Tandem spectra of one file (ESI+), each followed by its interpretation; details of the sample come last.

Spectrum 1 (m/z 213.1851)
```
mz[135.117]=100 = C10H15+ loss of C3H10O2
mz[95.086]=63 = C7H11+ loss of C6H14O2
mz[121.101]=53
mz[195.139]=46
mz[177.164]=43 = C13H21+ loss of 2 H2O
mz[177.128]=43
mz[97.102]=42 = C7H13+ loss of C6H12O2
mz[107.086]=39 = C8H11+ loss of C5H14O2
mz[81.071]=36 = C6H9+ loss of C7H16O2
mz[93.070]=34 = C7H9+ loss of C6H16O2
mz[69.071]=34 = C5H9+ loss of C8H16O2
mz[83.086]=33 = C6H11+ loss of C7H14O2
mz[109.102]=31 = C8H13+ loss of C5H12O2
mz[149.133]=26 = C11H17+ loss of C2H8O2
mz[97.065]=24 = C6H9O+ loss of C7H16O
mz[137.096]=23
mz[153.128]=22 = C10H17O+ loss of C3H8O
mz[111.081]=20 = C7H11O+ loss of C6H14O
mz[55.055]=20 = C4H7+ loss of C9H18O2
mz[67.055]=19 = C5H7+ loss of C8H18O2
mz[99.081]=18 = C6H11O+ loss of C7H14O
mz[213.184]=18 = C13H25O2+ precursor
mz[85.065]=17 = C5H9O+ loss of C8H16O
mz[159.117]=17
mz[71.086]=17 = C5H11+ loss of C8H14O2
mz[57.071]=16 = C4H9+ loss of C9H16O2
mz[139.076]=15
mz[79.055]=15 = C6H7+ loss of C7H18O2
mz[71.050]=14 = C4H7O+ loss of C9H18O
mz[153.092]=14
mz[123.118]=13 = C9H15+ loss of C4H10O2
mz[133.102]=13 = C10H13+ loss of C3H12O2
mz[125.097]=12 = C8H13O+ loss of C5H12O
mz[137.133]=12 = C10H17+ loss of C3H8O2
mz[167.108]=11
mz[85.102]=11 = C6H13+ loss of C7H12O2
```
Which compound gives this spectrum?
Ion C13H25O2+, likely [M+H]+ of C13H24O2; structure open. Retention 905 s.

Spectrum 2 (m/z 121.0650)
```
mz[93.070]=100 = C7H9+ loss of CO
mz[121.065]=84 = C8H9O+ precursor
mz[91.055]=31 = C7H7+ loss of CH2O
mz[95.050]=23 = C6H7O+ loss of C2H2
mz[79.055]=21 = C6H7+ loss of C2H2O
mz[105.070]=18
mz[103.054]=16 = C8H7+ loss of H2O
mz[84.960]=13
mz[77.039]=8 = C6H5+ loss of C2H4O
mz[105.045]=5
mz[67.055]=4
mz[59.050]=4
mz[65.039]=4
mz[89.003]=3
mz[94.066]=2
mz[104.071]=2
mz[94.074]=2
mz[96.017]=2
```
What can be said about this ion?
Ion formula C8H9O+; adduct and structure open. Retention 906 s.

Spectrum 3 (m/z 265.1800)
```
mz[123.081]=100 = C8H11O+ loss of C8H14O2
mz[265.180]=84 = C16H25O3+ precursor
mz[247.169]=60 = C16H23O2+ loss of H2O
mz[95.086]=56 = C7H11+ loss of C9H14O3
mz[81.071]=43 = C6H9+ loss of C10H16O3
mz[109.102]=41 = C8H13+ loss of C8H12O3
mz[149.096]=41 = C10H13O+ loss of C6H12O2
mz[121.102]=40 = C9H13+ loss of C7H12O3
mz[91.055]=39 = C7H7+ loss of C9H18O3
mz[133.102]=38 = C10H13+ loss of C6H12O3
mz[67.055]=36 = C5H7+ loss of C11H18O3
mz[93.070]=35 = C7H9+ loss of C9H16O3
mz[131.086]=31 = C10H11+ loss of C6H14O3
mz[211.148]=31 = C16H19+ loss of 3 H2O
mz[135.080]=30 = C9H11O+ loss of C7H14O2
mz[107.086]=30 = C8H11+ loss of C8H14O3
mz[229.159]=29 = C16H21O+ loss of 2 H2O
mz[99.081]=29 = C6H11O+ loss of C10H14O2
mz[119.086]=29 = C9H11+ loss of C7H14O3
mz[145.101]=28 = C11H13+ loss of C5H12O3
mz[163.112]=26 = C11H15O+ loss of C5H10O2
mz[79.055]=25 = C6H7+ loss of C10H18O3
mz[137.096]=25 = C9H13O+ loss of C7H12O2
mz[57.071]=24 = C4H9+
mz[207.138]=24 = C13H19O2+ loss of C3H6O
mz[209.117]=23 = C12H17O3+ loss of C4H8
mz[135.117]=23 = C10H15+ loss of C6H10O3
mz[69.071]=22 = C5H9+ loss of C11H16O3
mz[147.117]=22 = C11H15+ loss of C5H10O3
mz[95.050]=20 = C6H7O+ loss of C10H18O2
mz[121.065]=18 = C8H9O+ loss of C8H16O2
mz[105.070]=18 = C8H9+ loss of C8H16O3
mz[117.070]=17 = C9H9+ loss of C7H16O3
mz[97.066]=16 = C6H9O+ loss of C10H16O2
mz[159.117]=15 = C12H15+ loss of C4H10O3
mz[201.164]=15 = C15H21+ loss of CH2O2 + H2O
```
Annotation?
Ion formula C16H25O3+; adduct and structure open. Retention 906 s.

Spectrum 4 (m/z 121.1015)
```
mz[93.070]=100 = C7H9+ loss of C2H4
mz[121.102]=55 = C9H13+ precursor
mz[91.055]=29 = C7H7+ loss of C2H6
mz[95.050]=26
mz[79.055]=25 = C6H7+ loss of C3H6
mz[105.070]=23 = C8H9+ loss of CH4
mz[103.055]=11
mz[67.055]=6 = C5H7+ loss of C4H6
mz[105.045]=5
mz[84.961]=5
mz[119.086]=5
mz[59.050]=4
mz[89.003]=4
mz[74.106]=3
```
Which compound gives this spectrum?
Ion formula C9H13+; adduct and structure open. Retention 906 s.
Candidates for C9H14O [M+H-H2O]+, with the chance of each: 2-methylocta-3,5,7-trien-2-ol, C=CC=CC=CC(C)(C)O: 13%; nona-3,5,7-trien-2-ol, CC=CC=CC=CC(C)O: 9%; 2,6-dimethylhept-5-en-3-yn-2-ol, CC(C)=CC#CC(C)(C)O: 4%; none of these: 74%

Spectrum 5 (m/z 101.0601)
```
mz[83.050]=100 = C5H7O+ loss of H2O
mz[55.055]=89 = C4H7+ loss of CH2O2
mz[101.060]=30 = C5H9O2+ precursor
mz[59.050]=26 = C3H7O+ loss of C2H2O
mz[59.061]=10
mz[60.045]=3
mz[53.040]=2
```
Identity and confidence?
Ion formula C5H9O2+; adduct and structure open. Retention 907 s.

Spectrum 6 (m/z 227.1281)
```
mz[121.102]=100 = C9H13+ loss of C3H6O4
mz[95.086]=56 = C7H11+ loss of C5H8O4
mz[191.107]=52 = C12H15O2+ loss of 2 H2O
mz[69.071]=50 = C5H9+ loss of C7H10O4
mz[135.117]=50 = C10H15+ loss of C2H4O4
mz[83.086]=49 = C6H11+ loss of C6H8O4
mz[107.086]=43 = C8H11+ loss of C4H8O4
mz[85.065]=43 = C5H9O+ loss of C7H10O3
mz[81.071]=41 = C6H9+ loss of C6H10O4
mz[149.096]=36 = C10H13O+ loss of C2H6O3
mz[109.102]=36 = C8H13+ loss of C4H6O4
mz[57.071]=35 = C4H9+ loss of C8H10O4
mz[123.081]=33 = C8H11O+ loss of C4H8O3
mz[97.102]=33 = C7H13+ loss of C5H6O4
mz[149.133]=32 = C11H17+ loss of CH2O4
mz[93.071]=32 = C7H9+ loss of C5H10O4
mz[209.118]=28 = C12H17O3+ loss of H2O
mz[71.086]=27 = C5H11+ loss of C7H8O4
mz[97.065]=26 = C6H9O+ loss of C6H10O3
mz[163.112]=26 = C11H15O+ loss of CH2O2 + H2O
mz[191.180]=25
mz[167.107]=25 = C10H15O2+ loss of C2H4O2
mz[169.086]=25 = C9H13O3+ loss of C3H6O
mz[131.086]=24 = C10H11+ loss of C2H8O4
mz[111.081]=23 = C7H11O+ loss of C5H8O3
mz[109.065]=22 = C7H9O+ loss of C5H10O3
mz[181.123]=22 = C11H17O2+ loss of CH2O2
mz[67.055]=21 = C5H7+ loss of C7H12O4
mz[123.117]=20 = C9H15+ loss of C3H4O4
mz[55.055]=20 = C4H7+ loss of C8H12O4
mz[71.050]=20 = C4H7O+ loss of C8H12O3
mz[85.102]=18 = C6H13+ loss of C6H6O4
mz[151.112]=15 = C10H15O+ loss of C2H4O3
mz[119.086]=15 = C9H11+ loss of C3H8O4
mz[145.101]=15 = C11H13+ loss of CH6O4
mz[79.055]=15 = C6H7+ loss of C6H12O4
```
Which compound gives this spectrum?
Ion C12H19O4+, likely [M+H]+ of C12H18O4; structure open. Retention 907 s.

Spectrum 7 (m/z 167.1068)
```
mz[107.086]=100 = C8H11+ loss of C2H4O2
mz[121.065]=81 = C8H9O+ loss of C2H6O
mz[121.102]=65 = C9H13+ loss of CH2O2
mz[167.107]=64 = C10H15O2+ precursor
mz[149.045]=51
mz[93.070]=44 = C7H9+ loss of C3H6O2
mz[149.133]=42
mz[149.096]=40 = C10H13O+ loss of H2O
mz[79.055]=40 = C6H7+ loss of C4H8O2
mz[109.065]=36 = C7H9O+ loss of C3H6O
mz[109.102]=22 = C8H13+ loss of C2H2O2
mz[97.065]=22 = C6H9O+ loss of C4H6O
mz[84.960]=22
mz[81.071]=21 = C6H9+ loss of C4H6O2
mz[69.071]=19 = C5H9+ loss of C5H6O2
mz[139.075]=18 = C8H11O2+ loss of C2H4
mz[95.086]=18 = C7H11+ loss of C3H4O2
mz[67.055]=16 = C5H7+ loss of C5H8O2
mz[131.086]=16 = C10H11+ loss of 2 H2O
mz[111.044]=9 = C6H7O2+ loss of C4H8
mz[149.024]=9
mz[125.096]=9 = C8H13O+ loss of C2H2O
mz[139.112]=8 = C9H15O+ loss of CO
mz[111.081]=8 = C7H11O+ loss of C3H4O
mz[83.050]=8 = C5H7O+ loss of C5H8O
mz[123.117]=8 = C9H15+ loss of CO2
mz[125.060]=7 = C7H9O2+ loss of C3H6
mz[83.086]=7 = C6H11+ loss of C4H4O2
mz[123.081]=7 = C8H11O+ loss of C2H4O
mz[107.050]=7 = C7H7O+ loss of C3H8O
mz[105.034]=7 = C7H5O+ loss of C3H10O
mz[149.058]=7
mz[69.034]=6 = C4H5O+ loss of C6H10O
mz[109.029]=6 = C6H5O2+ loss of C4H10
mz[91.055]=6 = C7H7+ loss of C3H8O2
mz[85.066]=6 = C5H9O+ loss of C5H6O
```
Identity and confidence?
Ion formula C10H15O2+; adduct and structure open. Retention 907 s.

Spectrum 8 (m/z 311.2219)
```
mz[95.086]=100 = C7H11+
mz[123.081]=97 = C8H11O+ loss of C10H20O3
mz[275.201]=95 = C18H27O2+ loss of 2 H2O
mz[81.071]=92 = C6H9+
mz[109.102]=78 = C8H13+
mz[133.102]=68 = C10H13+ loss of C8H18O4
mz[293.213]=68 = C18H29O3+ loss of H2O
mz[107.086]=64 = C8H11+
mz[93.070]=55 = C7H9+
mz[119.086]=54 = C9H11+ loss of C9H20O4
mz[121.102]=54 = C9H13+ loss of C9H18O4
mz[97.065]=53 = C6H9O+
mz[83.086]=52 = C6H11+
mz[135.117]=48 = C10H15+ loss of C8H16O4
mz[67.055]=48 = C5H7+
mz[125.096]=45 = C8H13O+ loss of C10H18O3
mz[209.118]=43 = C12H17O3+ loss of C6H14O
mz[109.065]=43 = C7H9O+
mz[95.050]=43 = C6H7O+
mz[147.117]=42 = C11H15+ loss of C7H16O4
mz[99.081]=41 = C6H11O+
mz[97.102]=41 = C7H13+
mz[159.117]=40 = C12H15+ loss of C6H16O4
mz[105.070]=40 = C8H9+
mz[137.097]=40 = C9H13O+ loss of C9H18O3
mz[91.055]=38 = C7H7+
mz[69.071]=37 = C5H9+
mz[177.128]=36 = C12H17O+ loss of C6H14O3
mz[145.102]=35 = C11H13+ loss of C7H18O4
mz[71.086]=35 = C5H11+
mz[111.081]=34 = C7H11O+
mz[79.055]=32 = C6H7+
mz[123.117]=32 = C9H15+ loss of C9H16O4
mz[237.113]=31
mz[57.071]=30 = C4H9+
mz[149.096]=30 = C10H13O+ loss of C8H18O3
```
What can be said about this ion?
Ion formula C18H31O4+; adduct and structure open. Retention 908 s.

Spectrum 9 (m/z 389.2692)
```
mz[353.248]=100 = C24H33O2+ loss of 2 H2O
mz[371.258]=62 = C24H35O3+ loss of H2O
mz[335.237]=49 = C24H31O+ loss of 3 H2O
mz[389.271]=22 = C24H37O4+ precursor
mz[159.117]=12 = C12H15+
mz[317.227]=12 = C24H29+ loss of H8O4
mz[95.086]=11 = C7H11+
mz[97.065]=10 = C6H9O+
mz[81.071]=10 = C6H9+
mz[229.159]=10 = C16H21O+ loss of C8H16O3
mz[109.065]=10 = C7H9O+
mz[107.086]=9 = C8H11+
mz[157.102]=9 = C12H13+
mz[121.101]=9 = C9H13+
mz[135.117]=9 = C10H15+
mz[271.171]=9 = C18H23O2+ loss of C6H14O2
mz[133.101]=8 = C10H13+
mz[145.101]=8 = C11H13+
mz[211.149]=8 = C16H19+ loss of C8H18O4
mz[101.060]=8 = C5H9O2+
mz[123.081]=8 = C8H11O+
mz[245.154]=8 = C16H21O2+ loss of C8H16O2
mz[109.102]=8 = C8H13+
mz[213.164]=7 = C16H21+ loss of C8H16O4
mz[161.133]=7 = C12H17+
mz[147.117]=7 = C11H15+
mz[307.242]=7 = C23H31+ loss of CH6O4
mz[93.071]=7 = C7H9+
mz[177.128]=6 = C12H17O+
mz[105.071]=6 = C8H9+
mz[183.117]=6 = C14H15+
mz[243.175]=6 = C17H23O+ loss of C7H14O3
mz[343.265]=6 = C23H35O2+ loss of CH2O2
mz[325.252]=6 = C23H33O+ loss of CH2O2 + H2O
mz[163.112]=6 = C11H15O+
mz[131.086]=6 = C10H11+
```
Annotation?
Ion formula C24H37O4+; adduct and structure open. Retention 908 s.
Candidates, with the chance of each: CC(CCC(=O)O)C1CCC2C3C(=O)C(O)C4CC(O)CCC4(C)C3CCC12C as [M+H-H2O]+: 30%; 9(11),(5beta)-Cholenic acid-3alpha-ol-12-one, CC(CCC(=O)O)C1CCC2C3CCC4CC(O)CCC4(C)C3=CC(=O)C12C as [M+H]+: 7%; 3beta-Hydroxy-11-oxo-5beta-chol-8-en-24-oic Acid, CC(CCC(=O)O)C1CCC2C3=C(C(=O)CC21C)C1(C)CCC(O)CC1CC3 as [M+H]+: 5%; 3,6-Diketocholanic acid, CC(CCC(=O)O)C1CCC2C3CC(=O)C4CC(=O)CCC4(C)C3CCC12C as [M+H]+: 4%; none of these: 54%

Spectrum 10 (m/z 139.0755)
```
mz[139.076]=100 = C8H11O2+ precursor
mz[93.071]=90 = C7H9+ loss of CH2O2
mz[95.050]=64 = C6H7O+ loss of C2H4O
mz[121.102]=55
mz[97.065]=51 = C6H9O+ loss of C2H2O
mz[83.050]=47 = C5H7O+ loss of C3H4O
mz[121.065]=37 = C8H9O+ loss of H2O
mz[69.071]=35 = C5H9+ loss of C3H2O2
mz[95.086]=35 = C7H11+ loss of CO2
mz[121.029]=33
mz[83.086]=29 = C6H11+ loss of C2O2
mz[81.071]=27 = C6H9+ loss of C2H2O2
mz[79.055]=26 = C6H7+ loss of C2H4O2
mz[55.055]=22 = C4H7+ loss of C4H4O2
mz[91.055]=21 = C7H7+ loss of CH4O2
mz[69.034]=18 = C4H5O+ loss of C4H6O
mz[121.040]=17
mz[67.055]=15 = C5H7+ loss of C3H4O2
mz[111.081]=14 = C7H11O+ loss of CO
mz[116.973]=12
mz[111.044]=11 = C6H7O2+ loss of C2H4
mz[81.034]=10 = C5H5O+ loss of C3H6O
mz[97.029]=8 = C5H5O2+ loss of C3H6
mz[103.055]=5 = C8H7+ loss of 2 H2O
mz[55.019]=5 = C3H3O+ loss of C5H8O
mz[97.102]=4
mz[122.048]=4
mz[105.072]=3
mz[57.034]=3
mz[105.045]=3
mz[65.040]=3
mz[77.039]=3
mz[57.071]=3
mz[65.920]=2
mz[84.960]=2
mz[59.080]=2
```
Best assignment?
Ion C8H11O2+, likely [M+H]+ of C8H10O2; structure open. Retention 908 s.

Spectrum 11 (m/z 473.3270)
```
mz[175.148]=100 = C13H19+
mz[187.148]=61 = C14H19+
mz[173.133]=60 = C13H17+
mz[193.159]=53 = C13H21O+
mz[161.133]=48 = C12H17+
mz[149.133]=43 = C11H17+
mz[95.086]=35 = C7H11+
mz[199.148]=34 = C15H19+
mz[119.086]=34 = C9H11+
mz[159.117]=34 = C12H15+
mz[145.101]=33 = C11H13+
mz[147.117]=33 = C11H15+
mz[133.101]=30 = C10H13+
mz[201.164]=30 = C15H21+
mz[185.133]=29 = C14H17+
mz[107.086]=28 = C8H11+
mz[163.148]=27 = C12H19+
mz[171.117]=23 = C13H15+
mz[245.154]=23 = C16H21O2+
mz[121.101]=23 = C9H13+
mz[135.117]=23 = C10H15+
mz[191.143]=22 = C13H19O+
mz[217.159]=22 = C15H21O+
mz[81.071]=21 = C6H9+
mz[109.102]=20 = C8H13+
mz[203.143]=19 = C14H19O+
mz[189.164]=18 = C14H21+
mz[233.154]=18 = C15H21O2+
mz[105.070]=18 = C8H9+
mz[131.086]=16 = C10H11+
mz[437.305]=16 = C29H41O3+ loss of 2 H2O
mz[231.138]=15 = C15H19O2+
mz[93.070]=13 = C7H9+
mz[157.101]=12 = C12H13+
mz[149.096]=12 = C10H13O+
mz[419.295]=11 = C29H39O2+ loss of 3 H2O
```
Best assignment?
Ion C29H45O5+, likely [M+H]+ of C29H44O5; structure open. Retention 909 s.

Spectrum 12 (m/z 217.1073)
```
mz[173.081]=100 = C8H13O4+ loss of C2H4O
mz[155.070]=89 = C8H11O3+ loss of C2H6O2
mz[111.044]=71 = C6H7O2+ loss of C4H10O3
mz[217.107]=60 = C10H17O5+ precursor
mz[69.071]=23 = C5H9+ loss of C5H8O5
mz[111.117]=17 = C8H15+ loss of C2H2O5
mz[89.060]=17 = C4H9O2+ loss of C6H8O3
mz[129.055]=13 = C6H9O3+ loss of C4H8O2
mz[101.060]=11 = C5H9O2+ loss of C5H8O3
mz[199.096]=9 = C10H15O4+ loss of H2O
mz[83.050]=9 = C5H7O+ loss of C5H10O4
mz[55.055]=8 = C4H7+ loss of C6H10O5
mz[83.086]=6 = C6H11+ loss of C4H6O5
mz[57.071]=5 = C4H9+ loss of C6H8O5
mz[127.075]=4 = C7H11O2+ loss of C3H6O3
mz[85.065]=4 = C5H9O+ loss of C5H8O4
mz[157.101]=4
mz[107.086]=4
mz[81.070]=4
mz[189.127]=4
mz[71.086]=4
mz[129.070]=4
mz[171.117]=4
mz[97.065]=3
mz[121.102]=3
mz[163.148]=2
mz[95.086]=2
```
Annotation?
Ion formula C10H17O5+; adduct and structure open. Retention 909 s.

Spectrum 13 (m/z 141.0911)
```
mz[95.086]=100 = C7H11+ loss of CH2O2
mz[81.071]=64 = C6H9+ loss of C2H4O2
mz[67.055]=38 = C5H7+ loss of C3H6O2
mz[123.081]=29 = C8H11O+ loss of H2O
mz[141.092]=28 = C8H13O2+ precursor
mz[71.050]=26 = C4H7O+ loss of C4H6O
mz[123.117]=22
mz[99.081]=17 = C6H11O+ loss of C2H2O
mz[95.050]=16 = C6H7O+ loss of C2H6O
mz[97.065]=16 = C6H9O+ loss of C2H4O
mz[57.034]=15 = C3H5O+ loss of C5H8O
mz[79.055]=15 = C6H7+ loss of C2H6O2
mz[83.086]=14 = C6H11+ loss of C2H2O2
mz[57.071]=12 = C4H9+ loss of C4H4O2
mz[85.029]=12 = C4H5O2+ loss of C4H8
mz[55.055]=11 = C4H7+ loss of C4H6O2
mz[99.045]=11 = C5H7O2+ loss of C3H6
mz[83.050]=9 = C5H7O+ loss of C3H6O
mz[69.071]=8 = C5H9+ loss of C3H4O2
mz[85.065]=4 = C5H9O+ loss of C3H4O
mz[71.086]=4 = C5H11+ loss of C3H2O2
mz[81.034]=4 = C5H5O+ loss of C3H8O
mz[123.045]=4
mz[113.060]=4
mz[116.972]=4
mz[123.008]=4
mz[99.056]=3
mz[72.045]=3
mz[123.055]=2
```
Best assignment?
Ion formula C8H13O2+; adduct and structure open. Retention 909 s.

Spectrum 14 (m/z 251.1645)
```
mz[233.154]=100 = C15H21O2+ loss of H2O
mz[95.050]=99 = C6H7O+ loss of C9H16O2
mz[95.086]=96 = C7H11+ loss of C8H12O3
mz[173.133]=75 = C13H17+ loss of C2H6O3
mz[109.102]=72 = C8H13+ loss of C7H10O3
mz[205.159]=68 = C14H21O+ loss of CH2O2
mz[121.102]=67 = C9H13+ loss of C6H10O3
mz[107.086]=63 = C8H11+ loss of C7H12O3
mz[159.117]=57 = C12H15+ loss of C3H8O3
mz[187.149]=54 = C14H19+ loss of CH2O2 + H2O
mz[81.071]=53 = C6H9+ loss of C9H14O3
mz[123.081]=53 = C8H11O+ loss of C7H12O2
mz[133.101]=52 = C10H13+ loss of C5H10O3
mz[119.086]=46 = C9H11+ loss of C6H12O3
mz[147.117]=45 = C11H15+ loss of C4H8O3
mz[93.071]=36 = C7H9+ loss of C8H14O3
mz[105.070]=35 = C8H9+ loss of C7H14O3
mz[137.096]=35 = C9H13O+ loss of C6H10O2
mz[145.101]=34 = C11H13+ loss of C4H10O3
mz[215.143]=32 = C15H19O+ loss of 2 H2O
mz[67.055]=31 = C5H7+ loss of C10H16O3
mz[123.117]=30 = C9H15+ loss of C6H8O3
mz[69.071]=29 = C5H9+ loss of C10H14O3
mz[171.117]=29 = C13H15+ loss of C2H8O3
mz[149.096]=29 = C10H13O+ loss of C5H10O2
mz[98.985]=27
mz[135.117]=26 = C10H15+ loss of C5H8O3
mz[163.112]=25 = C11H15O+ loss of C4H8O2
mz[59.050]=24 = C3H7O+ loss of C12H16O2
mz[131.086]=22 = C10H11+ loss of C5H12O3
mz[191.143]=21 = C13H19O+ loss of C2H4O2
mz[175.112]=21 = C12H15O+ loss of C3H8O2
mz[109.065]=20 = C7H9O+ loss of C8H14O2
mz[251.164]=19 = C15H23O3+ precursor
mz[79.055]=19 = C6H7+ loss of C9H16O3
mz[191.180]=18
```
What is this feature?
Ion formula C15H23O3+; adduct and structure open. Retention 910 s.

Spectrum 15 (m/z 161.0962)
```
mz[161.096]=100 = C11H13O+ precursor
mz[133.065]=35 = C9H9O+ loss of C2H4
mz[105.070]=28 = C8H9+ loss of C3H4O
mz[119.086]=18 = C9H11+ loss of C2H2O
mz[101.060]=16
mz[87.045]=15
mz[133.101]=15 = C10H13+ loss of CO
mz[117.070]=12 = C9H9+ loss of C2H4O
mz[91.055]=10 = C7H7+ loss of C4H6O
mz[143.086]=10 = C11H11+ loss of H2O
mz[129.055]=6
mz[97.065]=5 = C6H9O+ loss of C5H4
mz[69.071]=4 = C5H9+ loss of C6H4O
mz[125.060]=3
mz[85.029]=3
mz[116.972]=3
mz[143.070]=3
mz[79.055]=3 = C6H7+ loss of C5H6O
mz[55.055]=2 = C4H7+ loss of C7H6O
mz[95.016]=2
mz[74.045]=2
mz[134.927]=2
mz[59.050]=2 = C3H7O+ loss of C8H6
mz[51.054]=2
```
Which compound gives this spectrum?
Ion formula C11H13O+; adduct and structure open. Retention 910 s.

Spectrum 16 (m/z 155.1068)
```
mz[109.102]=100 = C8H13+ loss of CH2O2
mz[95.086]=100 = C7H11+ loss of C2H4O2
mz[81.071]=80 = C6H9+ loss of C3H6O2
mz[67.055]=70 = C5H7+ loss of C4H8O2
mz[137.096]=32 = C9H13O+ loss of H2O
mz[97.065]=30 = C6H9O+ loss of C3H6O
mz[109.065]=24 = C7H9O+ loss of C2H6O
mz[155.107]=22 = C9H15O2+ precursor
mz[93.070]=21 = C7H9+ loss of C2H6O2
mz[69.071]=20 = C5H9+ loss of C4H6O2
mz[95.050]=16 = C6H7O+ loss of C3H8O
mz[71.050]=16 = C4H7O+ loss of C5H8O
mz[137.133]=15
mz[57.034]=13 = C3H5O+ loss of C6H10O
mz[57.071]=9 = C4H9+ loss of C5H6O2
mz[79.055]=9 = C6H7+ loss of C3H8O2
mz[85.065]=9 = C5H9O+ loss of C4H6O
mz[137.060]=9
mz[111.081]=8 = C7H11O+ loss of C2H4O
mz[99.044]=8 = C5H7O2+ loss of C4H8
mz[85.029]=7 = C4H5O2+ loss of C5H10
mz[113.060]=7 = C6H9O2+ loss of C3H6
mz[119.086]=7 = C9H11+ loss of 2 H2O
mz[91.055]=7 = C7H7+ loss of C2H8O2
mz[71.086]=7 = C5H11+ loss of C4H4O2
mz[55.055]=5 = C4H7+ loss of C5H8O2
mz[83.086]=4 = C6H11+ loss of C3H4O2
mz[81.034]=4
mz[113.097]=4
mz[137.024]=3
mz[111.045]=3
mz[113.964]=3
mz[59.050]=2
mz[107.086]=2
mz[127.113]=2
mz[127.040]=2
```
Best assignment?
Ion formula C9H15O2+; adduct and structure open. Retention 910 s.

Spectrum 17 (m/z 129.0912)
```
mz[83.086]=100 = C6H11+ loss of CH2O2
mz[69.071]=93 = C5H9+ loss of C2H4O2
mz[55.055]=56 = C4H7+ loss of C3H6O2
mz[111.081]=39 = C7H11O+ loss of H2O
mz[71.050]=31 = C4H7O+ loss of C3H6O
mz[111.044]=25
mz[129.091]=20 = C7H13O2+ precursor
mz[83.050]=19 = C5H7O+ loss of C2H6O
mz[59.050]=13 = C3H7O+ loss of C4H6O
mz[84.045]=9
mz[55.019]=8 = C3H3O+ loss of C4H10O
mz[101.060]=8 = C5H9O2+ loss of C2H4
mz[73.066]=8 = C4H9O+ loss of C3H4O
mz[93.070]=8 = C7H9+ loss of 2 H2O
mz[57.071]=6 = C4H9+ loss of C3H4O2
mz[111.117]=5
mz[87.081]=3
mz[69.034]=3
mz[87.045]=3
mz[67.055]=2
mz[71.086]=2
```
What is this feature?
Ion C7H13O2+, likely [M+H]+ of C7H12O2; structure open. Retention 911 s.

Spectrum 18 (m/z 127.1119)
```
mz[109.102]=100 = C8H13+ loss of H2O
mz[81.071]=66 = C6H9+ loss of C2H6O
mz[67.055]=34 = C5H7+ loss of C3H8O
mz[109.065]=25
mz[69.071]=23 = C5H9+ loss of C3H6O
mz[85.065]=17 = C5H9O+ loss of C3H6
mz[71.050]=15 = C4H7O+ loss of C4H8
mz[57.035]=12 = C3H5O+ loss of C5H10
mz[79.055]=11 = C6H7+ loss of C2H8O
mz[127.112]=11 = C8H15O+ precursor
mz[57.071]=10 = C4H9+ loss of C4H6O
mz[109.029]=9
mz[81.034]=8
mz[83.050]=7 = C5H7O+ loss of C3H8
mz[55.055]=7 = C4H7+ loss of C4H8O
mz[99.081]=6 = C6H11O+ loss of C2H4
mz[85.029]=4
mz[87.045]=3
mz[99.044]=2
```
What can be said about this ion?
Ion formula C8H15O+; adduct and structure open. Retention 911 s.

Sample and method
Organism: Mus musculus
Instrument: Q-Exactive
Study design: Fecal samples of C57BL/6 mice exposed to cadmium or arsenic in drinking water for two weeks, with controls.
Medium: drinking water
Strain: C57BL/6
Time: 2 weeks exposure
Method: nanoLC Q-Exactive positive DDA
Material: feces
Dataset: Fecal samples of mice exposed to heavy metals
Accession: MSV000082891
